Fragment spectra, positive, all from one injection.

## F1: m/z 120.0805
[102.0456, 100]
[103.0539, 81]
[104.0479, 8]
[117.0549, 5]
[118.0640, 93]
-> Ion formula C8H10N+; adduct and structure open. (p = 1.00). Observed at 87 s.
Fragment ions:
- m/z 102.0456 C8H6+•
- m/z 103.0539 C8H7+

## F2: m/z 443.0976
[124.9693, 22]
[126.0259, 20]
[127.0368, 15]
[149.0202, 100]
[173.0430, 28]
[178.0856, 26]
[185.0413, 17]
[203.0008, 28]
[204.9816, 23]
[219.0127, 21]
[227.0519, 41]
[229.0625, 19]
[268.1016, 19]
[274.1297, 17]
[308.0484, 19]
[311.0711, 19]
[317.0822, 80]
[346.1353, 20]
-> Not annotated. Observed at 105 s.

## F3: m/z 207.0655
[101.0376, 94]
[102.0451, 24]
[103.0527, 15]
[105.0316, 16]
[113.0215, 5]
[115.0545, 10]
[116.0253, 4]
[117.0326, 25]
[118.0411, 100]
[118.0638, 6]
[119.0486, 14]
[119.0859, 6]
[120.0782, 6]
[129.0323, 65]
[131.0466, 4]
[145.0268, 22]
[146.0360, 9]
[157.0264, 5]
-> Ion C11H11O4+, likely [M+H]+ of C11H10O4; structure open. (p = 0.91). Observed at 108 s.
Fragment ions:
- m/z 101.0376 C8H5+
- m/z 102.0451 C8H6+•
- m/z 115.0545 C9H7+
- m/z 117.0326 C8H5O+
- m/z 118.0411 C8H6O+•
- m/z 119.0486 C8H7O+
- m/z 119.0859 C9H11+
- m/z 129.0323 C9H5O+

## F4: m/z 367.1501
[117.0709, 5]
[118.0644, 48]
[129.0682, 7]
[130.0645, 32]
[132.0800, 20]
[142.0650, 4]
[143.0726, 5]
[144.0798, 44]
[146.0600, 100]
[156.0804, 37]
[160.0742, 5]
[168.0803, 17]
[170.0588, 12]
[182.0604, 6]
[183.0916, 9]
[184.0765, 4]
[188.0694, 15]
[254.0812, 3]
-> C17H22N2O7, [M+H]+: 1-beta-D-Glucopyranosyl-L-tryptophan or an isomer (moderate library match). NC(Cc1cn(C2OC(CO)C(O)C(O)C2O)c2ccccc12)C(=O)O. (Nucleoside and nucleotide analogues). Observed at 113 s.
Fragment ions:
- m/z 118.0644 C8H8N+
- m/z 130.0645 C9H8N+
- m/z 132.0800 C9H10N+
- m/z 144.0798 C10H10N+
- m/z 146.0600 C9H8NO+
- m/z 156.0804 C11H10N+
- m/z 160.0742 C10H10NO+
- m/z 168.0803 C12H10N+
- m/z 170.0588 C11H8NO+
- m/z 182.0604 C12H8NO+
- m/z 183.0916 C12H11N2+
- m/z 188.0694 C11H10NO2+

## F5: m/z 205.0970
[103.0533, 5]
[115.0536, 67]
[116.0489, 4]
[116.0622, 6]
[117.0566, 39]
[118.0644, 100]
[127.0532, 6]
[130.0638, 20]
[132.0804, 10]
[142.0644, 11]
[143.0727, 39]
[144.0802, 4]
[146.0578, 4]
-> [M+H]+, C11H12N2O2, NC(Cc1c[nH]c2ccccc12)C(=O)O, Tryptophan [level 2]. (Indoles and derivatives). Observed at 133 s.
Fragment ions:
- m/z 103.0533 C8H7+
- m/z 115.0536 C9H7+
- m/z 117.0566 C8H7N+•
- m/z 118.0644 C8H8N+
- m/z 127.0532 C10H7+
- m/z 130.0638 C9H8N+ indolylmethyl (quinolinium)
- m/z 132.0804 C9H10N+
- m/z 142.0644 C10H8N+
- m/z 143.0727 C10H9N+•
- m/z 144.0802 C10H10N+

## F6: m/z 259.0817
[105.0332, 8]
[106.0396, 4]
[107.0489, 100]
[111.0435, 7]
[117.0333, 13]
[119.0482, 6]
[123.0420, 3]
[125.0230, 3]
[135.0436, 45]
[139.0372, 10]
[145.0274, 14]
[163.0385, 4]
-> Ion C11H15O7+, likely [M+H]+ of C11H14O7; structure open. (p = 0.98). Observed at 138 s.
Fragment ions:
- m/z 105.0332 C7H5O+
- m/z 107.0489 C7H7O+
- m/z 111.0435 C6H7O2+
- m/z 117.0333 C8H5O+
- m/z 119.0482 C8H7O+
- m/z 135.0436 C8H7O2+
- m/z 145.0274 C9H5O2+

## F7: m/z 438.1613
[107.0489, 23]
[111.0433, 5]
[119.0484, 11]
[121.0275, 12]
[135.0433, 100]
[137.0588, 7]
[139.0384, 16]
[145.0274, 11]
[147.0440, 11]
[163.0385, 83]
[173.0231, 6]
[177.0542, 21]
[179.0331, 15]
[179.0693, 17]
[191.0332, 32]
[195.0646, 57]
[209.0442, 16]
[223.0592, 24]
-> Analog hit: Feretoside | COC(=O)C1=COC(OC2OC(CO)C(O)C(O)C2O)C2C(CO)=CC(O)C12 | [M+NH4]+ | delta +15.9949 | +O. Ion C17H28NO12+, neutral C17H24O12. Treat the relationship as a lead only. Observed at 141 s.
Fragment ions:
- m/z 107.0489 C7H7O+
- m/z 111.0433 C6H7O2+
- m/z 119.0484 C8H7O+
- m/z 135.0433 C8H7O2+
- m/z 137.0588 C8H9O2+
- m/z 139.0384 C7H7O3+
- m/z 145.0274 C9H5O2+
- m/z 147.0440 C9H7O2+
- m/z 163.0385 C9H7O3+
- m/z 177.0542 C10H9O3+
- m/z 179.0331 C9H7O4+
- m/z 179.0693 C10H11O3+
- m/z 191.0332 C10H7O4+
- m/z 195.0646 C10H11O4+
- m/z 209.0442 C10H9O5+
- m/z 223.0592 C11H11O5+

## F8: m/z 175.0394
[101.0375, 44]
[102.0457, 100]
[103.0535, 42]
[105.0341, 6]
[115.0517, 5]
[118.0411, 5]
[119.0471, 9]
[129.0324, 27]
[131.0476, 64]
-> Ion formula C10H7O3+; adduct and structure open. (p = 0.98). Observed at 152 s.
Fragment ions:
- m/z 101.0375 C8H5+
- m/z 102.0457 C8H6+•
- m/z 103.0535 C8H7+
- m/z 105.0341 C7H5O+
- m/z 129.0324 C9H5O+

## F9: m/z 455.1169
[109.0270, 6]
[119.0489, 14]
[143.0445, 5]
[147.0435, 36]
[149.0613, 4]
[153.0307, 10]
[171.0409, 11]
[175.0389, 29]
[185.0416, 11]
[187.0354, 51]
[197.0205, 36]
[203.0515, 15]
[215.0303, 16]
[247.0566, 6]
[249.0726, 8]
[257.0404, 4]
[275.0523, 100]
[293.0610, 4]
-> Asperulosidic acid, C18H24O12, [M+Na]+, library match (level 2). SMILES CC(=O)OCC1=CC(O)C2C(C(=O)O)=COC(OC3OC(CO)C(O)C(O)C3O)C12 A positional isomer or stereoisomer could give the same spectrum. (Prenol lipids). Observed at 158 s.
Fragment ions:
- m/z 119.0489 C8H7O+
- m/z 147.0435 C9H7O2+
- m/z 153.0307 C9H6NaO+
- m/z 171.0409 C9H8NaO2+
- m/z 175.0389 C10H7O3+
- m/z 185.0416 C6H10NaO5+
- m/z 187.0354 C9H8NaO3+
- m/z 197.0205 C10H6NaO3+
- m/z 203.0515 C6H12NaO6+
- m/z 215.0303 C10H8NaO4+
- m/z 247.0566 C11H12NaO5+
- m/z 249.0726 C11H14NaO5+
- m/z 257.0404 C12H10NaO5+
- m/z 275.0523 C12H12NaO6+
- m/z 293.0610 C12H14NaO7+

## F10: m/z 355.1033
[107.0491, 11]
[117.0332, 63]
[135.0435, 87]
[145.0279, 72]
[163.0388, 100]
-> Neutral formula C16H18O9 ([M+H]+); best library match Chlorogenic Acid, SMILES O=C(C=Cc1ccc(O)c(O)c1)OC1CC(O)(C(=O)O)CC(O)C1O. Compound class: Organooxygen compounds. Observed at 165 s.
Fragment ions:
- m/z 107.0491 C7H7O+
- m/z 117.0332 C8H5O+
- m/z 135.0435 C8H7O2+
- m/z 145.0279 C9H5O2+
- m/z 163.0388 C9H7O3+ caffeoyl acylium

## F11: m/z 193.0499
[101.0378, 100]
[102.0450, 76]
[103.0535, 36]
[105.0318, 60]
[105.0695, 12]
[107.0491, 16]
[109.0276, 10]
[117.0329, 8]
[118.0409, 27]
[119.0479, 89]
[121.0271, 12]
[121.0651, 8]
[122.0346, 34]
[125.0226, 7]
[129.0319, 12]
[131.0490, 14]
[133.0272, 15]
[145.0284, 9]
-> Ion C10H9O4+, likely [M+H]+ of C10H8O4; structure open. (p = 0.94). Observed at 181 s.
Fragment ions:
- m/z 101.0378 C8H5+
- m/z 103.0535 C8H7+
- m/z 105.0695 C8H9+
- m/z 107.0491 C7H7O+
- m/z 109.0276 C6H5O2+
- m/z 117.0329 C8H5O+
- m/z 118.0409 C8H6O+•
- m/z 119.0479 C8H7O+
- m/z 121.0271 C7H5O2+
- m/z 121.0651 C8H9O+
- m/z 125.0226 C6H5O3+
- m/z 131.0490 C9H7O+
- m/z 133.0272 C8H5O2+
- m/z 145.0284 C9H5O2+
Structure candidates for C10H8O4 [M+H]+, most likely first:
- 0.07 4-[(E)-2-carboxyethenyl]benzoic acid, O=C(O)C=Cc1ccc(C(=O)O)cc1
- 0.04 cubane-1,4-dicarboxylic acid, O=C(O)C12C3C4C1C1C2C3C41C(=O)O
- 0.89 other

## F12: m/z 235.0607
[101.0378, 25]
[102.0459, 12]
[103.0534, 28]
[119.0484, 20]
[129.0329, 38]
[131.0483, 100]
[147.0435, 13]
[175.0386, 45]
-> Ion C12H11O5+, likely [M+H]+ of C12H10O5; structure open. (p = 0.74). Observed at 189 s.
Fragment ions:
- m/z 101.0378 C8H5+
- m/z 102.0459 C8H6+•
- m/z 103.0534 C8H7+
- m/z 119.0484 C8H7O+
- m/z 129.0329 C9H5O+
- m/z 131.0483 C9H7O+
- m/z 147.0435 C9H7O2+
- m/z 175.0386 C10H7O3+

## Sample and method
Organism: Oldenlandia diffusa
Instrument: 6545 Q-TOF LC/MS
Preparation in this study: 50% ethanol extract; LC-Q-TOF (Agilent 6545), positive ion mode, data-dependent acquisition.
Run details: extract: 50% ethanol; material: herbal medicine (traditional Chinese medicine) extract
Data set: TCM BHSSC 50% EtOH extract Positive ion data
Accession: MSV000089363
